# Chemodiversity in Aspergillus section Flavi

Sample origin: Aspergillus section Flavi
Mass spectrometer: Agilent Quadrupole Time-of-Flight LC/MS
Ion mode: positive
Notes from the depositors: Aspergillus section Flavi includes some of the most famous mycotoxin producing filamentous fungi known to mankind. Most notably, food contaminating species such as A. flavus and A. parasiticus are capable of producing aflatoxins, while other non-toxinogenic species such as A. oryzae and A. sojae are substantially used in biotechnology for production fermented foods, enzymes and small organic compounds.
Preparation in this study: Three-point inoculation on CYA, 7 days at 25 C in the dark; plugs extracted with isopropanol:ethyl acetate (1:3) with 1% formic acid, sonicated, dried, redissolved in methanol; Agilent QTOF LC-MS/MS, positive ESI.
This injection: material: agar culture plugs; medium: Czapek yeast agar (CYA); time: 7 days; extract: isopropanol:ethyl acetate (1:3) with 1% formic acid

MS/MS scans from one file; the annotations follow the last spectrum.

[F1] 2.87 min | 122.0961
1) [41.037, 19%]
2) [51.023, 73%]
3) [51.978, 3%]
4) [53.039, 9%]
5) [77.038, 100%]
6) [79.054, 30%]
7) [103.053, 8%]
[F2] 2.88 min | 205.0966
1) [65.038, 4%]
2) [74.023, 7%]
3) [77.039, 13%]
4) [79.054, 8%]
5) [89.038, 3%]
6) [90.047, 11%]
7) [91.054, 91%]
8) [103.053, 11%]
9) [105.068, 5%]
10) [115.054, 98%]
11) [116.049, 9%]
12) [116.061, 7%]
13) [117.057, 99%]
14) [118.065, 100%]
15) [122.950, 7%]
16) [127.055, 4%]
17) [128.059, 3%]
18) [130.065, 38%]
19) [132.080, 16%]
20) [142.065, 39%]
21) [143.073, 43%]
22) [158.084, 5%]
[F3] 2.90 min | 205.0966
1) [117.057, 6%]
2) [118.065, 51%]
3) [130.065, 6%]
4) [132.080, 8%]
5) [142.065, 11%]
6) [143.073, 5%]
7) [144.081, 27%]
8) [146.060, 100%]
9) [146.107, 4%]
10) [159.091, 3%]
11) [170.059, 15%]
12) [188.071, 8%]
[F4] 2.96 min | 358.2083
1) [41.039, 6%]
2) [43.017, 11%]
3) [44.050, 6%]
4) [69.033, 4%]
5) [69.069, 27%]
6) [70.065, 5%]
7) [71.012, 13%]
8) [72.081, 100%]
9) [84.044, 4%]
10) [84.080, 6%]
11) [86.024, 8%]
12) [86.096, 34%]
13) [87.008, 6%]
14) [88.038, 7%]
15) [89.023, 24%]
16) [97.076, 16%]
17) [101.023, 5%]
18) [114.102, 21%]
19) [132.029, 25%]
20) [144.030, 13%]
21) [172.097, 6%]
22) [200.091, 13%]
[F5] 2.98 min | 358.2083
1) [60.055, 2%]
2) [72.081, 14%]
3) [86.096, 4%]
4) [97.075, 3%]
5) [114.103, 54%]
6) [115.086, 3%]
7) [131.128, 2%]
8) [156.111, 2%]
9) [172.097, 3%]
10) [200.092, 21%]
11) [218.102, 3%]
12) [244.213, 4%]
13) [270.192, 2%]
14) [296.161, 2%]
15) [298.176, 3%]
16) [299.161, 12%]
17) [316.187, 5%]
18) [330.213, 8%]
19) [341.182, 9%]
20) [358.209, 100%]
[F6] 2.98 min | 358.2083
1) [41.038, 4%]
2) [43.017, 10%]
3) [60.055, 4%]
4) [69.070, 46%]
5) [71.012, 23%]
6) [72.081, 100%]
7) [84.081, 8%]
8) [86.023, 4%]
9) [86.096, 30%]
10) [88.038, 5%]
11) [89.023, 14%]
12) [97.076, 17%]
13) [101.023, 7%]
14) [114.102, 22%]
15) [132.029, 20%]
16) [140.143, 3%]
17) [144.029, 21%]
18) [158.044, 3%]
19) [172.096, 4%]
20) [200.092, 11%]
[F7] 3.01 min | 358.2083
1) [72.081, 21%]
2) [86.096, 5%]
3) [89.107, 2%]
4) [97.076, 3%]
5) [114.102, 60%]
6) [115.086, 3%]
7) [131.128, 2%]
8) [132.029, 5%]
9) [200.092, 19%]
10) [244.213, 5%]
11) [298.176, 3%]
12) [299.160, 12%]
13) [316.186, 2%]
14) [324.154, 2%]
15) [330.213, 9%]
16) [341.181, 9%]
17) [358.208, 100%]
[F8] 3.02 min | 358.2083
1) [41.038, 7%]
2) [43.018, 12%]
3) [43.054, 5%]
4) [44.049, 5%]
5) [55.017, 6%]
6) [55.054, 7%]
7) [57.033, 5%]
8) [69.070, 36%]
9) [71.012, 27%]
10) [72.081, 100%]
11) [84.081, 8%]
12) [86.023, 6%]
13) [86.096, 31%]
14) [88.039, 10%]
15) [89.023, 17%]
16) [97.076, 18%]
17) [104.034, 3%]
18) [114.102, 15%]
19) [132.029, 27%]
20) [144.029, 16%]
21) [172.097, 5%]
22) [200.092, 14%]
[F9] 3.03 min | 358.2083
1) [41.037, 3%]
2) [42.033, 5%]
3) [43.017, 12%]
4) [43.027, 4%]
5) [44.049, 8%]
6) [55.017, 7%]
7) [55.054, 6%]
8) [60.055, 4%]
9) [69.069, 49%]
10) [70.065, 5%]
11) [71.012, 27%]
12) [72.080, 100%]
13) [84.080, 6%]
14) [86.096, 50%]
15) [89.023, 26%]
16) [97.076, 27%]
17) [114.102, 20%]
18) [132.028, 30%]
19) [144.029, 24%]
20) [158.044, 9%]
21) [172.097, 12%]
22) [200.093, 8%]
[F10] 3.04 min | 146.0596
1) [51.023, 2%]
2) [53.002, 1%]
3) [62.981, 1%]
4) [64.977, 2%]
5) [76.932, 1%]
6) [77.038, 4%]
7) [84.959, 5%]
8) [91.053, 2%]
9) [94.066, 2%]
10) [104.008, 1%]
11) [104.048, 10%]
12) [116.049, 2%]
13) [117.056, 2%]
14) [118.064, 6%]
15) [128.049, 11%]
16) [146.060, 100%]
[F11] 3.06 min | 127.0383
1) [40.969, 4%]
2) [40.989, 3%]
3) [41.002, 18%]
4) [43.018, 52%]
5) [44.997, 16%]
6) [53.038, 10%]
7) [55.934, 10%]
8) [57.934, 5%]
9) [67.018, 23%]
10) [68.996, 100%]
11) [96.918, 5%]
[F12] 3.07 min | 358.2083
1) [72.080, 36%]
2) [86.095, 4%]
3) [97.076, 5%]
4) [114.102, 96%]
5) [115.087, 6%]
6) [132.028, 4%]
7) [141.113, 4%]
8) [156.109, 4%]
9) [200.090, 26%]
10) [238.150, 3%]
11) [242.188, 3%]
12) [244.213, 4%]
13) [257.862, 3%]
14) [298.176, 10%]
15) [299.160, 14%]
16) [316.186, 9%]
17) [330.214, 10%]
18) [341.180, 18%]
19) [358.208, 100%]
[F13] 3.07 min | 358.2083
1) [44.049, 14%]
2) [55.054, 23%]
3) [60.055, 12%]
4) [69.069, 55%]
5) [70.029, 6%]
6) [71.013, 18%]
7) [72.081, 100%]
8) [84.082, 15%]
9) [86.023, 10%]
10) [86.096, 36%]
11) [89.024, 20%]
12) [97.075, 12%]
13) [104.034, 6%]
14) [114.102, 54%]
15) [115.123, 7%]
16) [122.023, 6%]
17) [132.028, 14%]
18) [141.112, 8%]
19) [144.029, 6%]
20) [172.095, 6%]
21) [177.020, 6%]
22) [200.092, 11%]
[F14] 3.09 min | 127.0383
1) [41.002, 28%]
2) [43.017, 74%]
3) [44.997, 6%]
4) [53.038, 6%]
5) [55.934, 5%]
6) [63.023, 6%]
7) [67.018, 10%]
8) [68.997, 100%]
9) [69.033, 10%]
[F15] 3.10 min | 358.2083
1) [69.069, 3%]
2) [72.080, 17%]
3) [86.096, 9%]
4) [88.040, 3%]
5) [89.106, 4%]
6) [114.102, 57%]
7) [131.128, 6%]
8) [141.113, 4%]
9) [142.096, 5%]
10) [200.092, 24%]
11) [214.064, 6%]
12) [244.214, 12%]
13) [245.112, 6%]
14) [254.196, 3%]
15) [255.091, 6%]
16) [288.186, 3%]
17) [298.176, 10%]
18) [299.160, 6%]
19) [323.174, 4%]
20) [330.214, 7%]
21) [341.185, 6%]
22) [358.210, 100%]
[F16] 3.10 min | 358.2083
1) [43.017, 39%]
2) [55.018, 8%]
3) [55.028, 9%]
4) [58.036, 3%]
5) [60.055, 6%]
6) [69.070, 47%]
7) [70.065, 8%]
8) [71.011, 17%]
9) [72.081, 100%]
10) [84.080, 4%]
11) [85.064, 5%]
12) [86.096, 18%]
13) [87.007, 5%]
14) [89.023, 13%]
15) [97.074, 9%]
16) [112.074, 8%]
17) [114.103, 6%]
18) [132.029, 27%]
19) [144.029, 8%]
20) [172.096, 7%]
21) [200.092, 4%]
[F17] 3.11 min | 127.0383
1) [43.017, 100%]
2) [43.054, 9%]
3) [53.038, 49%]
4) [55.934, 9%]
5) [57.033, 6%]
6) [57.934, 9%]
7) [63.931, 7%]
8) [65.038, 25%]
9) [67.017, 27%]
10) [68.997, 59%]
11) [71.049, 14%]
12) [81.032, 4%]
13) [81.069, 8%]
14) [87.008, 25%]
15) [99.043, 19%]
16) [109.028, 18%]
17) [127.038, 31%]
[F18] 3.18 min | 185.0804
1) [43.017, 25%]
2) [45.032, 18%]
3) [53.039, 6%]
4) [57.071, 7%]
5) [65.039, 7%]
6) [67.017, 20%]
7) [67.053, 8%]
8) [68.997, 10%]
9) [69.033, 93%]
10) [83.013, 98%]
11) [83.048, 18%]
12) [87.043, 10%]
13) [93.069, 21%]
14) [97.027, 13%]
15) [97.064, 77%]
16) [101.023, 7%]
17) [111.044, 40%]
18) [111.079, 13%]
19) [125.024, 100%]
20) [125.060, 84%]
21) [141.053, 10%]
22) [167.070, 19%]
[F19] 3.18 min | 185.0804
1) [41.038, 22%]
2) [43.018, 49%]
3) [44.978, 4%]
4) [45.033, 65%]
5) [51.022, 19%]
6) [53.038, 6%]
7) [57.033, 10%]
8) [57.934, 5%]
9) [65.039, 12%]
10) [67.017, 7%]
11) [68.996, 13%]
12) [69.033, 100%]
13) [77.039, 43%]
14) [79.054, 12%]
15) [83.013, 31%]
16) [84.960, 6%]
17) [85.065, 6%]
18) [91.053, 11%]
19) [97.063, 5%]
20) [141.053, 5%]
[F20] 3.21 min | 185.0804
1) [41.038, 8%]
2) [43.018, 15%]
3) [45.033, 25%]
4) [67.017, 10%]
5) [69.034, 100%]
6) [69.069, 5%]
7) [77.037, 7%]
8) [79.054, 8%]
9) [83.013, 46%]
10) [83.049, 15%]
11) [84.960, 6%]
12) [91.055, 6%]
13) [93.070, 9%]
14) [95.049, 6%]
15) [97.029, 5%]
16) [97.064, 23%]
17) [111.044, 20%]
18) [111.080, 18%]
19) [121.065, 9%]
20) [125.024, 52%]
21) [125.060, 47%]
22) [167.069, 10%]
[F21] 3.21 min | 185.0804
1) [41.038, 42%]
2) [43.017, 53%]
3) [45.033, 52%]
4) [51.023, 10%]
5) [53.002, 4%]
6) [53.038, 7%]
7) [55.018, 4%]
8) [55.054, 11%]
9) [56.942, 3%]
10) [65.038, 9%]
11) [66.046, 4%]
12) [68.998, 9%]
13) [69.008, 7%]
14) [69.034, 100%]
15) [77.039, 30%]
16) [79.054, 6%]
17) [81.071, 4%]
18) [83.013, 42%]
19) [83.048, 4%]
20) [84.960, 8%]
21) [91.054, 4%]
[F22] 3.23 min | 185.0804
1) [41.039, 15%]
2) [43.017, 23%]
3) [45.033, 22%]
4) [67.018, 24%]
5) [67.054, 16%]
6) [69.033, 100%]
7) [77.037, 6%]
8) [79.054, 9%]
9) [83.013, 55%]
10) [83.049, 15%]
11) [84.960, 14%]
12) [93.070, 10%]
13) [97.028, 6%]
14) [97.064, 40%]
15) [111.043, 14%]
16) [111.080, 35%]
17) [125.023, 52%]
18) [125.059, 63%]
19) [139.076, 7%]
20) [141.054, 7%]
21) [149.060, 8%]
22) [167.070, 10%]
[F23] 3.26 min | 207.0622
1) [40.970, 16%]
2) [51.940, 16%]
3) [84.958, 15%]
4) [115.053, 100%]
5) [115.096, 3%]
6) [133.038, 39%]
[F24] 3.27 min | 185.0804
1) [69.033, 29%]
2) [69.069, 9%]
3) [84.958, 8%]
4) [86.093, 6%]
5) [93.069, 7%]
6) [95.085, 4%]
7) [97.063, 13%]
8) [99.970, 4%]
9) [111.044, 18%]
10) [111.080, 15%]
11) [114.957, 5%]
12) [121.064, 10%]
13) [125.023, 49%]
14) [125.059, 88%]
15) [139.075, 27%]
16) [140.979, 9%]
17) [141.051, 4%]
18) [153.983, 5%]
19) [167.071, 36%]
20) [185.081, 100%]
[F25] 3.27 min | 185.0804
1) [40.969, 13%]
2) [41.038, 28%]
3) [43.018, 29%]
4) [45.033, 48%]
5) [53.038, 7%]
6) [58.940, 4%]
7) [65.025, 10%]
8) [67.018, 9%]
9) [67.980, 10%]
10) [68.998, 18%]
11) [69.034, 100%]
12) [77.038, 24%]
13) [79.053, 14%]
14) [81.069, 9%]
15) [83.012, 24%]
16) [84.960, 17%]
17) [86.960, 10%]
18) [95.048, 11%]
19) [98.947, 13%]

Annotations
F1 (122.0961): Ion formula C8H12N+; adduct and structure open.
F2 (205.0966): Ion C11H13N2O2+, likely [M+H]+ of C11H12N2O2; structure open.
Candidates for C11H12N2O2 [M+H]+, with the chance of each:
- Tryptophan, NC(Cc1c[nH]c2ccccc12)C(=O)O: 0.30
- something else: 0.70
F3 (205.0966): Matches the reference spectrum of Tryptophan. Formula C11H12N2O2, ion [M+H]+, structure NC(Cc1c[nH]c2ccccc12)C(=O)O. Compound class: Organoheterocyclic compounds / Indoles and derivatives.
F4 (358.2083): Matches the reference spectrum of 3-[[(2S)-1-(4-carbamimidamidobutylamino)-4-methyl-1-oxopentan-2-yl]carbamoyl]oxirane-2-carboxylic acid. Formula C15H27N5O5, ion [M+H]+, structure CC(C)CC(NC(=O)C1OC1C(=O)O)C(=O)NCCCCN=C(N)N. Isomers are not excluded. Belongs to Organoheterocyclic compounds > Epoxides.
F5 (358.2083): [M+H]+ of 3-[[(2S)-1-(4-carbamimidamidobutylamino)-4-methyl-1-oxopentan-2-yl]carbamoyl]oxirane-2-carboxylic acid (C15H27N5O5); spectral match. CC(C)CC(NC(=O)C1OC1C(=O)O)C(=O)NCCCCN=C(N)N Stereochemistry is not determined. Compound class: Epoxides.
F6 (358.2083): Neutral formula C15H27N5O5 ([M+H]+); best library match 3-[[(2S)-1-(4-carbamimidamidobutylamino)-4-methyl-1-oxopentan-2-yl]carbamoyl]oxirane-2-carboxylic acid, SMILES N(CCCCNC(=O)C(CC(C)C)NC(=O)C1OC1C(=O)O)=C(N)N. Regioisomers cannot be ruled out by MS2. Belongs to Organoheterocyclic compounds > Epoxides.
F7 (358.2083): [M+H]+, C15H27N5O5, CC(C)CC(NC(=O)C1OC1C(=O)O)C(=O)NCCCCN=C(N)N, 3-[[(2S)-1-(4-carbamimidamidobutylamino)-4-methyl-1-oxopentan-2-yl]carbamoyl]oxirane-2-carboxylic acid [level 2] A positional isomer or stereoisomer could give the same spectrum. Class: Epoxides.
F8 (358.2083): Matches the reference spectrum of 3-[[(2S)-1-(4-carbamimidamidobutylamino)-4-methyl-1-oxopentan-2-yl]carbamoyl]oxirane-2-carboxylic acid. Formula C15H27N5O5, ion [M+H]+, structure CC(C)CC(NC(=O)C1OC1C(=O)O)C(=O)NCCCCN=C(N)N. A positional isomer or stereoisomer could give the same spectrum. Compound class: Organoheterocyclic compounds > Epoxides.
F9 (358.2083): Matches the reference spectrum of 3-[[(2S)-1-(4-carbamimidamidobutylamino)-4-methyl-1-oxopentan-2-yl]carbamoyl]oxirane-2-carboxylic acid. Formula C15H27N5O5, ion [M+H]+, structure CC(C)CC(NC(=O)C1OC1C(=O)O)C(=O)NCCCCN=C(N)N. Isomers are not excluded. Compound class: Epoxides.
F10 (146.0596): Ion formula C9H8NO+; adduct and structure open.
F11 (127.0383): Ion formula C6H7O3+; adduct and structure open.
F12 (358.2083): [M+H]+ of 3-[[(2S)-1-(4-carbamimidamidobutylamino)-4-methyl-1-oxopentan-2-yl]carbamoyl]oxirane-2-carboxylic acid (C15H27N5O5); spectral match. C(CCN=C(N)N)CNC(=O)C(CC(C)C)NC(=O)C1OC1C(=O)O A positional isomer or stereoisomer could give the same spectrum. Compound class: Organoheterocyclic compounds > Epoxides.
F13 (358.2083): Level 2: 3-[[(2S)-1-(4-carbamimidamidobutylamino)-4-methyl-1-oxopentan-2-yl]carbamoyl]oxirane-2-carboxylic acid | C15H27N5O5 | [M+H]+ | CC(C)CC(NC(=O)C1OC1C(=O)O)C(=O)NCCCCN=C(N)N A positional isomer or stereoisomer could give the same spectrum. Class: Organoheterocyclic compounds / Epoxides.
F14 (127.0383): Ion formula C6H7O3+; adduct and structure open.
F15 (358.2083): Formula C15H27N5O5, ion [M+H]+. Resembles 3-[[(2S)-1-(4-carbamimidamidobutylamino)-4-methyl-1-oxopentan-2-yl]carbamoyl]oxirane-2-carboxylic acid (CC(C)CC(NC(=O)C1OC1C(=O)O)C(=O)NCCCCN=C(N)N) but not peak for peak; possibly an isomer. (Organoheterocyclic compounds / Epoxides)
F16 (358.2083): Neutral formula C15H27N5O5 ([M+H]+); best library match 3-[[(2S)-1-(4-carbamimidamidobutylamino)-4-methyl-1-oxopentan-2-yl]carbamoyl]oxirane-2-carboxylic acid, SMILES CC(C)CC(NC(=O)C1OC1C(=O)O)C(=O)NCCCCN=C(N)N. No standard was run, so an isomer is possible. Belongs to Organoheterocyclic compounds > Epoxides.
F17 (127.0383): Ion formula C6H7O3+; adduct and structure open. Class: Pyrans.
F18 (185.0804): Ion C9H13O4+, likely [M+H]+ of C9H12O4; structure open. Class: Pyrans.
Candidates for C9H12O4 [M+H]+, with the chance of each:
- 4-hydroxy-6-[(2S)-2-hydroxypropyl]-3-methylpyran-2-one, Cc1c(O)cc(CC(C)O)oc1=O: 0.40
- something else: 0.60
F19 (185.0804): Ion C9H13O4+, likely [M+H]+ of C9H12O4; structure open.
Candidates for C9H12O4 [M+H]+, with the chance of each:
- 4-hydroxy-6-[(2S)-2-hydroxypropyl]-3-methylpyran-2-one, Cc1c(O)cc(CC(C)O)oc1=O: 0.18
- Pestalotiopyrone B, COc1cc(C(C)O)oc(=O)c1C: 0.03
- something else: 0.79
F20 (185.0804): Ion C9H13O4+, likely [M+H]+ of C9H12O4; structure open. Class: Pyrans.
Candidates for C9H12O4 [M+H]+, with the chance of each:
- 4-hydroxy-6-[(2S)-2-hydroxypropyl]-3-methylpyran-2-one, Cc1c(O)cc(CC(C)O)oc1=O: 0.40
- something else: 0.60
F21 (185.0804): Ion C9H13O4+, likely [M+H]+ of C9H12O4; structure open.
Candidates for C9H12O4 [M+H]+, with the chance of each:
- 4-hydroxy-6-[(2S)-2-hydroxypropyl]-3-methylpyran-2-one, Cc1c(O)cc(CC(C)O)oc1=O: 0.18
- Pestalotiopyrone B, COc1cc(C(C)O)oc(=O)c1C: 0.03
- something else: 0.79
F22 (185.0804): Ion C9H13O4+, likely [M+H]+ of C9H12O4; structure open. Class: Pyrans.
Candidates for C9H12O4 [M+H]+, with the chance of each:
- 4-hydroxy-6-[(2S)-2-hydroxypropyl]-3-methylpyran-2-one, Cc1c(O)cc(CC(C)O)oc1=O: 0.40
- something else: 0.60
F23 (207.0622): Ion C9H12NaO4+, likely [M+Na]+ of C9H12O4; structure open. Class: Pyrans. This ion alone may not settle the call.
F24 (185.0804): Ion C9H13O4+, likely [M+H]+ of C9H12O4; structure open. Class: Pyrans.
Candidates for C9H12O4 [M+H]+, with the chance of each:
- 4-hydroxy-6-[(2S)-2-hydroxypropyl]-3-methylpyran-2-one, Cc1c(O)cc(CC(C)O)oc1=O: 0.41
- 3-hydroxy-5-methyl-6-(2-hydroxypropyl)-2H-pyran-2-one, Cc1cc(O)c(=O)oc1CC(C)O: 0.04
- something else: 0.55
F25 (185.0804): Ion C9H13O4+, likely [M+H]+ of C9H12O4; structure open.
Candidates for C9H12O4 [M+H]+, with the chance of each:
- 4-hydroxy-6-[(2S)-2-hydroxypropyl]-3-methylpyran-2-one, Cc1c(O)cc(CC(C)O)oc1=O: 0.18
- Pestalotiopyrone B, COc1cc(C(C)O)oc(=O)c1C: 0.03
- something else: 0.79
